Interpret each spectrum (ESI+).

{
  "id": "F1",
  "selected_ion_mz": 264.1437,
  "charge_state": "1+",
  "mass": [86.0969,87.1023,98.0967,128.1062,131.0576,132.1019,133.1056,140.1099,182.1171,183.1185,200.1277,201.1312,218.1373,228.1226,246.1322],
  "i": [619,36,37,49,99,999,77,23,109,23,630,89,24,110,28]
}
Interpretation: C11H22NO6+; most likely C11H21NO6 as [M+H]+. No structure assigned. Estimated probability 0.95. Retention time: 0.4 min.
Structure candidates for C11H21NO6 [M+H]+, most likely first: 8% CC(C)CC(NCC(=O)C(O)C(O)CO)C(=O)O; 3% CC(C)CC(NC1OC(CO)C(O)C1O)C(=O)O (in silico); 3% CC(C)CC(NC(=O)CC(O)C(O)CO)C(=O)O (in silico); 86% not listed
Assigned peaks: 86.0969 C5H12N+; 128.1062 C7H14NO+; 132.1019 C6H14NO2+; 182.1171 C10H16NO2+ (CH6O4 lost); 200.1277 C10H18NO3+ (CH2O2 + H2O lost); 228.1226 C11H18NO4+ (2 H2O lost)

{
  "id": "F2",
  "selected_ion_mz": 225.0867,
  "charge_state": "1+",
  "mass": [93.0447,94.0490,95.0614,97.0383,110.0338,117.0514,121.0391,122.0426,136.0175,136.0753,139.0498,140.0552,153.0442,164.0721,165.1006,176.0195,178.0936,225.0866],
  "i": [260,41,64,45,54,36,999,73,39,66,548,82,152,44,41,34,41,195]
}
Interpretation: C10H13N2O4+; most likely C10H12N2O4 as [M+H]+. No structure assigned. Estimated probability 0.94. Retention time: 0.4 min.
Structure candidates for C10H12N2O4 [M+H]+, most likely first: 16% CC(CC(=O)O)OC(=O)C=Cc1c[nH]cn1 (in silico); 7% 3-[1-(1-acetyloxyethyl)imidazol-4-yl]prop-2-enoic acid, CC(=O)OC(C)n1cnc(C=CC(=O)O)c1; 3% O=C(O)CCCOC(=O)C=Cc1c[nH]cn1 (in silico); 74% not listed
Assigned peaks: 93.0447 C5H5N2+; 121.0391 C6H5N2O+; 136.0753 C8H10NO+ (C2H3NO3 lost); 139.0498 C6H7N2O2+ (C4H6O2 lost); 225.0866 C10H13N2O4+ (precursor)

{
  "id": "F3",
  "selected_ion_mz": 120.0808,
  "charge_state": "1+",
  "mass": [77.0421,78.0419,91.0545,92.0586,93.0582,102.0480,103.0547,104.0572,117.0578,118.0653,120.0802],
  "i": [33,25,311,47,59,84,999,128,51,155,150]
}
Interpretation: Composition C8H10N+; not identified further. Estimated probability 1.00. Retention time: 0.5 min.
Assigned peaks: 91.0545 C7H7+ (CH3N lost); 103.0547 C8H7+ (NH3 lost); 120.0802 C8H10N+ (precursor)

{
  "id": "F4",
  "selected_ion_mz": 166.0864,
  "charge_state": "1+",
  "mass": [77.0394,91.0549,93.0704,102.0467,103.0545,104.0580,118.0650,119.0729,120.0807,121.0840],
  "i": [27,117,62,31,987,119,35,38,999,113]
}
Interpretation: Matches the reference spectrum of Phenylalanine. Formula C9H11NO2, ion [M+H]+, structure NC(Cc1ccccc1)C(=O)O. Retention time: 0.5 min.
Assigned peaks: 91.0549 C7H7+ benzyl/tropylium; 93.0704 C7H9+ (C2H3NO2 lost); 103.0545 C8H7+ (CH5NO2 lost); 120.0807 C8H10N+ phenylalanine immonium

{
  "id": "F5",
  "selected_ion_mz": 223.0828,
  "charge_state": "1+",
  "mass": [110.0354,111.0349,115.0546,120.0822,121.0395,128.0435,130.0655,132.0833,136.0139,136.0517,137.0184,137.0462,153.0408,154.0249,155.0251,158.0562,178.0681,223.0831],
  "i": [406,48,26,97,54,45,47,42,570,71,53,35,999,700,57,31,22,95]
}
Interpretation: C9H11N4O3+; most likely C9H10N4O3 as [M+H]+. No structure assigned. Class: Imidazopyrimidines. Estimated probability 0.99. Retention time: 0.5 min.
Assigned peaks: 110.0354 C4H4N3O+; 121.0395 C6H5N2O+; 153.0408 C5H5N4O2+ (C4H6O lost); 154.0249 C5H4N3O3+ (C4H7N lost); 223.0831 C9H11N4O3+ (precursor)

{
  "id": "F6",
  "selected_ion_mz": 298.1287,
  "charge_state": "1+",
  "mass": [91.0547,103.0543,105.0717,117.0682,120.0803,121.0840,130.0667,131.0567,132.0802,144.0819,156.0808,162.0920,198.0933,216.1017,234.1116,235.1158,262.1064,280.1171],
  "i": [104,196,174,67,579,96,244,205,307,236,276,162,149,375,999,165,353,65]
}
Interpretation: C14H20NO6+; most likely C14H19NO6 as [M+H]+. No structure assigned. Class: Carboxylic acids and derivatives. Estimated probability 0.99. Retention time: 0.5 min.
Structure candidates for C14H19NO6 [M+H]+, most likely first: 28% O=C(O)C(Cc1ccccc1)NCC1(O)OCC(O)C1O; 5% O=CC(NC(Cc1ccccc1)C(=O)O)C(O)C(O)CO (in silico); 3% O=C(O)C(Cc1ccccc1)N=CC(O)C(O)C(O)CO (in silico); 64% not listed
Assigned peaks: 91.0547 C7H7+; 103.0543 C8H7+; 120.0803 C8H10N+; 132.0802 C9H10N+; 156.0808 C11H10N+; 162.0920 C10H12NO+; 216.1017 C13H14NO2+ (CH6O4 lost); 234.1116 C13H16NO3+ (CH2O2 + H2O lost); 262.1064 C14H16NO4+ (2 H2O lost); 280.1171 C14H18NO5+ (H2O lost)

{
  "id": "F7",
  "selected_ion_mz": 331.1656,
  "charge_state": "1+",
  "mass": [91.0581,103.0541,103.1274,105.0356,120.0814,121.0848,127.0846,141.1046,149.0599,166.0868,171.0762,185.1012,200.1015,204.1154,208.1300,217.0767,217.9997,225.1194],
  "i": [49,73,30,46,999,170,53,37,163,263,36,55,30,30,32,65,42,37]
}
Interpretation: Composition C18H23N2O4+; not identified further. Class: Carboxylic acids and derivatives. Estimated probability 0.96. Retention time: 0.5 min.
Structure candidates for C9H11NO2 [2M+H]+, most likely first: 30% Phenylalanine, NC(Cc1ccccc1)C(=O)O; 70% not listed
Assigned peaks: 103.0541 C8H7+; 120.0814 C8H10N+; 149.0599 C9H9O2+; 166.0868 C9H12NO2+; 217.0767 C15H9N2+

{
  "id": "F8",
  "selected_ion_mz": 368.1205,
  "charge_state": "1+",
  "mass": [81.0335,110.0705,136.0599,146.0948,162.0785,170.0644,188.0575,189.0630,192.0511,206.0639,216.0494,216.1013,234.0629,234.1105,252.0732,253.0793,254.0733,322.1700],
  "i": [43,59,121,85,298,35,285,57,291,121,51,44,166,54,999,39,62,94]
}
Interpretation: C14H18N5O7+; most likely C14H17N5O7 as [M+H]+. No structure assigned. Class: Purine nucleosides. Estimated probability 0.93. Retention time: 0.7 min.
Structure candidates for C14H17N5O7 [M+H]+, most likely first: 21% O=C(O)CC(Nc1ncnc2c1ncn2C1CC(O)C(CO)O1)C(=O)O (in silico); 79% not listed
Assigned peaks: 81.0335 C5H5O+; 110.0705 C5H8N3+; 136.0599 C4H10NO4+; 162.0785 C9H10N2O+•; 192.0511 C7H6N5O2+; 216.0494 C8H10NO6+; 252.0732 C9H10N5O4+; 254.0733 C5H12N5O7+

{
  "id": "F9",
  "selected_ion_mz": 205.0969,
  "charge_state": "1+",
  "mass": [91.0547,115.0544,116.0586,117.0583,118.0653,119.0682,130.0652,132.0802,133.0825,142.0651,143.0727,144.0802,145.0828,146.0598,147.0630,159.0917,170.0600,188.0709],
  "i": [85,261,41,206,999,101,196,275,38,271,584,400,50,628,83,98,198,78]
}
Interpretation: [M+H]+ of Tryptophan (C11H12N2O2); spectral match. NC(Cc1c[nH]c2ccccc12)C(=O)O. (Indoles and derivatives). Retention time: 0.8 min.
Assigned peaks: 91.0547 C7H7+; 115.0544 C9H7+ (C2H6N2O2 lost); 118.0653 C8H8N+ (C3H5NO2 lost); 130.0652 C9H8N+ indolylmethyl (quinolinium); 132.0802 C9H10N+ (C2H3NO2 lost); 142.0651 C10H8N+ (CH5NO2 lost); 143.0727 C10H9N+•; 144.0802 C10H10N+ (CH3NO2 lost); 146.0598 C9H8NO+ (C2H5NO lost); 159.0917 C10H11N2+ tryptophan immonium; 170.0600 C11H8NO+ (H2O + NH3 lost); 188.0709 C11H10NO2+ (NH3 lost)

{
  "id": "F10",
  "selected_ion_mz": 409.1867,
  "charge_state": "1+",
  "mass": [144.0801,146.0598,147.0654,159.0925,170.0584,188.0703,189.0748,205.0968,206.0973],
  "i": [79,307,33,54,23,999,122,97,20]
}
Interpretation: Composition C22H25N4O4+; not identified further. Estimated probability 0.99. Retention time: 0.8 min.
Structure candidates for C11H12N2O2 [2M+H]+, most likely first: 30% Tryptophan, NC(Cc1c[nH]c2ccccc12)C(=O)O; 70% not listed
Assigned peaks: 144.0801 C10H10N+; 146.0598 C9H8NO+; 159.0925 C10H11N2+; 188.0703 C11H10NO2+; 205.0968 C11H13N2O2+

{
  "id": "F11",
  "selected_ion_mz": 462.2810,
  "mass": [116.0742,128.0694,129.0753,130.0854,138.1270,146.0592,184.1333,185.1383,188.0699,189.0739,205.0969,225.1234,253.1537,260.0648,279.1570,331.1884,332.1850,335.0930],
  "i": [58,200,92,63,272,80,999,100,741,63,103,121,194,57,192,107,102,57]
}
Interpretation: No confident match or formula. Retention time: 0.9 min.

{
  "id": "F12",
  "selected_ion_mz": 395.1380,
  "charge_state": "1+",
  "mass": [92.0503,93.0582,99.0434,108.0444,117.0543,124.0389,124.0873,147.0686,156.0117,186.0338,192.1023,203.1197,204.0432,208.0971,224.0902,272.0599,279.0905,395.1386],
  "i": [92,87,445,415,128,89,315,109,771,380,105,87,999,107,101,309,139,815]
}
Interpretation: C17H23N4O5S+; most likely C17H22N4O5S as [M+H]+. No structure assigned. Class: Benzene and substituted derivatives. Estimated probability 0.93. Retention time: 2.7 min.
Structure candidates for C17H22N4O5S [M+H]+, most likely first: 17% Cc1cc(C)nc(NS(=O)(=O)c2ccc(NC3CC(O)C(CO)O3)cc2)n1 (in silico); 83% not listed
Assigned peaks: 92.0503 C6H6N+; 99.0434 C5H7O2+; 108.0444 C6H6NO+; 117.0543 C5H9O3+; 124.0389 C6H6NO2+; 124.0873 C6H10N3+; 147.0686 C9H9NO+•; 156.0117 C6H6NO2S+; 192.1023 C11H14NO2+; 204.0432 C6H10N3O3S+; 208.0971 C11H14NO3+; 224.0902 C9H12N4O3+•; 279.0905 C12H15N4O2S+; 395.1386 C17H23N4O5S+ (precursor)

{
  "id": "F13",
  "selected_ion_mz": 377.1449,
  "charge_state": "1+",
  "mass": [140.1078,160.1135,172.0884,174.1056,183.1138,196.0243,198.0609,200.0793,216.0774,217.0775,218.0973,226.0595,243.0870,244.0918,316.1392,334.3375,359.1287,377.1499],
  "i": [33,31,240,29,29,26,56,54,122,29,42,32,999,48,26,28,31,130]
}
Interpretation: C17H20N4O6, seen as [M+H]+; assigned to Riboflavin, Cc1cc2nc3c(=O)[nH]c(=O)nc-3n(CC(O)C(O)C(O)CO)c2cc1C. Class: Pteridines and derivatives. Estimated probability 0.90. Retention time: 2.8 min.
Structure candidates for C17H20N4O6 [M+H]+, most likely first: 90% Riboflavin, Cc1cc2nc3c(=O)[nH]c(=O)nc-3n(CC(O)C(O)C(O)CO)c2cc1C; 10% not listed
Assigned peaks: 172.0884 C12H12O+•; 216.0774 C11H10N3O2+

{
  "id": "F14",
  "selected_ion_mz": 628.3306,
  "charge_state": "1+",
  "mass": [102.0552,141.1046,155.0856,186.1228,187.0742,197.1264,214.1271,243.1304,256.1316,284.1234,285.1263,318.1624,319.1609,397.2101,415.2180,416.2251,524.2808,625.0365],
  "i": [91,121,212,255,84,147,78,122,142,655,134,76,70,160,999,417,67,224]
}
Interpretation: C27H46N7O10+; most likely C27H45N7O10 as [M+H]+. No structure assigned. Estimated probability 0.92. Retention time: 2.9 min.
Structure candidates for C27H45N7O10 [M+H]+, most likely first: 8% CCC(C)C(NC(=O)C(CCC(=O)O)NC(=O)CNC(=O)C1CCCN1C(=O)C(NC(=O)C(N)CC(N)=O)C(C)C)C(=O)O (in silico); 3% CC(C)CC(NC(=O)C(CCC(=O)O)NC(=O)CNC(=O)C1CCCN1C(=O)C(NC(=O)C(N)CC(N)=O)C(C)C)C(=O)O (in silico); 89% not listed
Assigned peaks: 102.0552 C4H8NO2+; 155.0856 C12H11+; 186.1228 C8H16N3O2+; 197.1264 C8H15N5O+•; 243.1304 C6H19N4O6+; 256.1316 C14H16N4O+•; 284.1234 C12H18N3O5+; 318.1624 C8H24N5O8+; 319.1609 C12H23N4O6+; 397.2101 C20H31NO7+•; 415.2180 C18H31N4O7+; 524.2808 C23H38N7O7+

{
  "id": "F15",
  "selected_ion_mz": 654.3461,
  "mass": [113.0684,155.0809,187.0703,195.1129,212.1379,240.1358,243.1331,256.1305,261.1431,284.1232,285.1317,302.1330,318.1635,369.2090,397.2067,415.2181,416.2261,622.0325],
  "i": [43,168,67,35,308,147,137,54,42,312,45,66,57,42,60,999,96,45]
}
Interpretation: Not annotated. Retention time: 3.0 min.

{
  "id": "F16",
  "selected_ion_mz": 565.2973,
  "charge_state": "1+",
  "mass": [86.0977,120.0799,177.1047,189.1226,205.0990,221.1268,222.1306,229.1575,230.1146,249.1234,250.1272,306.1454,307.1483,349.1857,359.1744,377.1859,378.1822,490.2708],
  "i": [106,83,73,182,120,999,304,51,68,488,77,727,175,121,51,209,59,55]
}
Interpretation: C26H41N6O8+; most likely C26H40N6O8 as [M+H]+. No structure assigned. Class: Polypeptides. Estimated probability 0.96. Retention time: 3.1 min.
Assigned peaks: 120.0799 C8H10N+; 189.1226 C8H17N2O3+; 221.1268 C10H15N5O+•; 249.1234 C13H17N2O3+; 306.1454 C15H20N3O4+; 359.1744 C23H23N2O2+; 377.1859 C23H25N2O3+

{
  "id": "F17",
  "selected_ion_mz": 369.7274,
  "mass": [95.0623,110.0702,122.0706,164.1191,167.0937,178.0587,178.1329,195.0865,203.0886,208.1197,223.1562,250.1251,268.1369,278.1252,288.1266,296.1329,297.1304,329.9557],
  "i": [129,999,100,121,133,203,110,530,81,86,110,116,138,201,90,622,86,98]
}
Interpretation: Unknown. Retention time: 3.1 min.

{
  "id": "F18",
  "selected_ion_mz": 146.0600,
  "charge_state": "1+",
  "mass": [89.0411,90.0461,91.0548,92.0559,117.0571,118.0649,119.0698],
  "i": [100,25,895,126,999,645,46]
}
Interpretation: Composition C9H8NO+; not identified further. Estimated probability 1.00. Retention time: 3.1 min.
Assigned peaks: 91.0548 C7H7+ (C2HNO lost); 117.0571 C8H7N+•; 118.0649 C8H8N+ (CO lost)

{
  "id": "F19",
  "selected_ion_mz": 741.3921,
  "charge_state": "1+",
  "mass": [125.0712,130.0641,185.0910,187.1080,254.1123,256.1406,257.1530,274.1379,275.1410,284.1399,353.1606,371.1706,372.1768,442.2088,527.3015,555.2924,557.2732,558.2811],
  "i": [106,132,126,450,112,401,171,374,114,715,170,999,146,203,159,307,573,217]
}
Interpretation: C36H53N8O9+; most likely C36H52N8O9 as [M+H]+. No structure assigned. Class: Polypeptides. Estimated probability 0.95. Retention time: 3.6 min.
Structure candidates for C36H52N8O9 [M+H]+, most likely first: 12% CCC(C)C(NC(=O)C(C)N)C(=O)N1CCCC1C(=O)NC(Cc1c[nH]c2ccccc12)C(=O)NC(CO)C(=O)N1CCCC1C(=O)NC(C)C(=O)O (in silico); 88% not listed
Assigned peaks: 125.0712 C6H9N2O+; 130.0641 C9H8N+; 185.0910 C8H13N2O3+; 187.1080 C8H15N2O3+; 256.1406 C10H18N5O3+; 257.1530 C17H21O2+; 274.1379 C9H18N6O4+•; 284.1399 C16H18N3O2+; 353.1606 C19H21N4O3+; 442.2088 C22H28N5O5+; 555.2924 C28H39N6O6+; 558.2811 C29H40N3O8+

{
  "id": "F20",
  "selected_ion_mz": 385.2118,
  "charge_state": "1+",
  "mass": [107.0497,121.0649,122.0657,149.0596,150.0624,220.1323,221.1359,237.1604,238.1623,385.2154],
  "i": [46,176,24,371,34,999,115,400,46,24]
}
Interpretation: Composition C22H29N2O4+; not identified further. Estimated probability 0.99. Retention time: 3.8 min.
Assigned peaks: 107.0497 C7H7O+; 121.0649 C8H9O+; 149.0596 C9H9O2+; 220.1323 C13H18NO2+; 237.1604 C13H21N2O2+; 385.2154 C22H29N2O4+ (precursor)

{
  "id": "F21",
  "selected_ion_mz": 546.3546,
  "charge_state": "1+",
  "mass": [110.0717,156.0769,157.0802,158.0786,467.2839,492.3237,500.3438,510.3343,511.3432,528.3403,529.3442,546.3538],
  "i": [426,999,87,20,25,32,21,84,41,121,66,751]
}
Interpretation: C30H48N3O6+; most likely C30H47N3O6 as [M+H]+. No structure assigned. Class: Steroids and steroid derivatives. Estimated probability 0.96. Retention time: 4.0 min.
Structure candidates for C30H47N3O6 [M+H]+, most likely first: 14% His-CA, CC(CCC(=O)NC(Cc1cnc[nH]1)C(=O)O)C1CCC2C3C(O)CC4CC(O)CCC4(C)C3CC(O)C12C; 8% His-bMCA, CC(CCC(=O)NC(Cc1cnc[nH]1)C(=O)O)C1CCC2C3C(O)C(O)C4CC(O)CCC4(C)C3CCC12C (in silico); 78% not listed
Assigned peaks: 110.0717 C5H8N3+; 156.0769 C6H10N3O2+

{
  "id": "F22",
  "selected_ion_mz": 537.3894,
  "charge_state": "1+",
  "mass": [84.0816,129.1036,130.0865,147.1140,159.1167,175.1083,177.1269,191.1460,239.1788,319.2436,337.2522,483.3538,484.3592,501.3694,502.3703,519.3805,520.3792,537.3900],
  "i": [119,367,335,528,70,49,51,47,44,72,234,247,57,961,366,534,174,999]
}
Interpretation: C30H53N2O6+; most likely C30H52N2O6 as [M+H]+. No structure assigned. Class: Steroids and steroid derivatives. Estimated probability 0.97. Retention time: 4.0 min.
Assigned peaks: 84.0816 C5H10N+; 130.0865 C6H12NO2+; 159.1167 C12H15+; 175.1083 C7H15N2O3+; 177.1269 C12H17O+; 239.1788 C18H23+; 483.3538 C27H49NO6+•; 501.3694 C30H49N2O4+ (2 H2O lost); 519.3805 C30H51N2O5+ (H2O lost); 537.3900 C30H53N2O6+ (precursor)

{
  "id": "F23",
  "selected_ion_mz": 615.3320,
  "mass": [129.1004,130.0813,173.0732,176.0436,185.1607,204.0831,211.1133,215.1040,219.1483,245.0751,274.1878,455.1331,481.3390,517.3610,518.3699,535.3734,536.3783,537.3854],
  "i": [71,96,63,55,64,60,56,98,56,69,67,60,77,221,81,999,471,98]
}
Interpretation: No annotation. Retention time: 4.0 min.

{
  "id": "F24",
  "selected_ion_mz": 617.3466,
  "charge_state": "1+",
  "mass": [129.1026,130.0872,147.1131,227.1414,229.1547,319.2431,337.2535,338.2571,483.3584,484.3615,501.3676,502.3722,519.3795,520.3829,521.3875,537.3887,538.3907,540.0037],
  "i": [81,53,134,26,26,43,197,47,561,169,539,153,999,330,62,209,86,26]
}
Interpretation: C30H53N2O9S+; most likely C30H52N2O9S as [M+H]+. No structure assigned. Class: Steroids and steroid derivatives. Estimated probability 0.99. Retention time: 4.2 min.
Structure candidates for C30H52N2O9S [M+H]+, most likely first: 11% CC(CCC(=O)NC(CCCCN)C(=O)O)C1CCC2C3C(O)CC4CC(OS(=O)(=O)O)CCC4(C)C3CC(O)C12C (in silico); 89% not listed
Assigned peaks: 129.1026 C6H13N2O+; 147.1131 C6H15N2O2+; 337.2535 C24H33O+; 519.3795 C30H51N2O5+ (H2O4S lost); 537.3887 C30H53N2O6+ (SO3 lost)

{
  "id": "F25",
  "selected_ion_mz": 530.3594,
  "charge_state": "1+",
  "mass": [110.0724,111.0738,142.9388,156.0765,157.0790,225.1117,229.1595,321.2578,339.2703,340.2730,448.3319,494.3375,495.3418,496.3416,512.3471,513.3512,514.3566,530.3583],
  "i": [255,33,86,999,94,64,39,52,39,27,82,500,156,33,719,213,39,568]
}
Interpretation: C30H47N3O5, seen as [M+H]+. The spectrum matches His-DCA, CC(CCC(=O)NC(Cc1c[nH]cn1)C(=O)O)C1CCC2C3CCC4CC(O)CCC4(C)C3CC(O)C12C (MSI level 2). The spectrum does not separate it from His-CDCA (CC(CCC(=O)NC(Cc1c[nH]cn1)C(=O)O)C1CCC2C3C(O)CC4CC(O)CCC4(C)C3CCC12C). Retention time: 4.7 min.
Assigned peaks: 156.0765 C6H10N3O2+; 229.1595 C16H21O+; 321.2578 C24H33+; 448.3319 C29H42N3O+ (CH6O4 lost); 494.3375 C30H44N3O3+ (2 H2O lost); 512.3471 C30H46N3O4+ (H2O lost); 530.3583 C30H48N3O5+ (precursor)

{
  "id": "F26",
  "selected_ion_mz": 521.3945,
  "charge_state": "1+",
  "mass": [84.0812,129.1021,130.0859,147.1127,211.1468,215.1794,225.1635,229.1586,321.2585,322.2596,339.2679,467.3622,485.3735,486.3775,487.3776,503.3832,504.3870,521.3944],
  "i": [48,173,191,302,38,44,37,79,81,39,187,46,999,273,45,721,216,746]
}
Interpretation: C30H52N2O5, seen as [M+H]+. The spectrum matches Lys-DCA, O=C(O)C(CCCCN)NC(=O)CCC(C)C1CCC2C3CCC4CC(O)CCC4(C)C3CC(O)C12C (MSI level 2). Isomers are not excluded. Retention time: 4.8 min.
Assigned peaks: 84.0812 C5H10N+; 129.1021 C6H13N2O+; 130.0859 C6H12NO2+; 147.1127 C6H15N2O2+; 215.1794 C16H23+; 225.1635 C17H21+; 229.1586 C16H21O+; 467.3622 C30H47N2O2+ (3 H2O lost); 485.3735 C30H49N2O3+ (2 H2O lost); 503.3832 C30H51N2O4+ (H2O lost); 521.3944 C30H53N2O5+ (precursor)

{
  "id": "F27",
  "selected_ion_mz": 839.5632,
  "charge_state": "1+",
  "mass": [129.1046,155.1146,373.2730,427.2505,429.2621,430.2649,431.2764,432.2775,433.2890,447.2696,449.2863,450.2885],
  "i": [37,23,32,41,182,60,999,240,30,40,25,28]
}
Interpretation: Composition C48H80NaO10+; not identified further. Estimated probability 1.00. Retention time: 4.9 min.
Assigned peaks: 431.2764 C24H40NaO5+

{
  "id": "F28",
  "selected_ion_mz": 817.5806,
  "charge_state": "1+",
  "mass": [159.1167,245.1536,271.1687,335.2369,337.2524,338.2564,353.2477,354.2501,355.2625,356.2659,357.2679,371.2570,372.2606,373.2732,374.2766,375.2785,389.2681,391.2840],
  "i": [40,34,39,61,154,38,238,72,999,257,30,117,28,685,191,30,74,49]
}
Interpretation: Composition C48H81O10+; not identified further. Class: Steroids and steroid derivatives. Estimated probability 1.00. Retention time: 4.9 min.
Structure candidates for C24H40O5 [2M+H]+, most likely first: 30% Muricholic acid, CC(CCC(=O)O)C1CCC2C3C(O)C(O)C4CC(O)CCC4(C)C3CCC12C; 7% CC(CCC(=O)O)C1CCC2C3C(O)CC4CC(O)CCC4(C)C3C(O)CC12C; 63% not listed
Assigned peaks: 335.2369 C24H31O+; 337.2524 C24H33O+; 353.2477 C24H33O2+; 355.2625 C24H35O2+; 371.2570 C24H35O3+; 373.2732 C24H37O3+; 389.2681 C24H37O4+; 391.2840 C24H39O4+

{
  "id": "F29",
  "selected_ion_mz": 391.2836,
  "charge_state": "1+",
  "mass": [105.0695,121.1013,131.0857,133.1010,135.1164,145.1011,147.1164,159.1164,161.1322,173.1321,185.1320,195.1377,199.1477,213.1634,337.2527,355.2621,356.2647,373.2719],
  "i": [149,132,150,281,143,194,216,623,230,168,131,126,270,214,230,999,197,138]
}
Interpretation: Composition C24H39O4+; not identified further. Class: Steroids and steroid derivatives. Estimated probability 1.00. Retention time: 5.0 min.
Assigned peaks: 105.0695 C8H9+; 121.1013 C9H13+; 131.0857 C10H11+; 133.1010 C10H13+; 135.1164 C10H15+; 145.1011 C11H13+; 147.1164 C11H15+; 159.1164 C12H15+; 161.1322 C12H17+; 173.1321 C13H17+; 185.1320 C14H17+; 195.1377 C12H19O2+; 199.1477 C15H19+; 213.1634 C16H21+; 337.2527 C24H33O+ (3 H2O lost); 355.2621 C24H35O2+ (2 H2O lost); 373.2719 C24H37O3+ (H2O lost)

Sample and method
Organism or sample type: Mus musculus
Instrument: impact
Material: caecum tissue
Method: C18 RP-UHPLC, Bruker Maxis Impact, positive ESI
Health: healthy
Extract: methanol-water (1:1)
Title: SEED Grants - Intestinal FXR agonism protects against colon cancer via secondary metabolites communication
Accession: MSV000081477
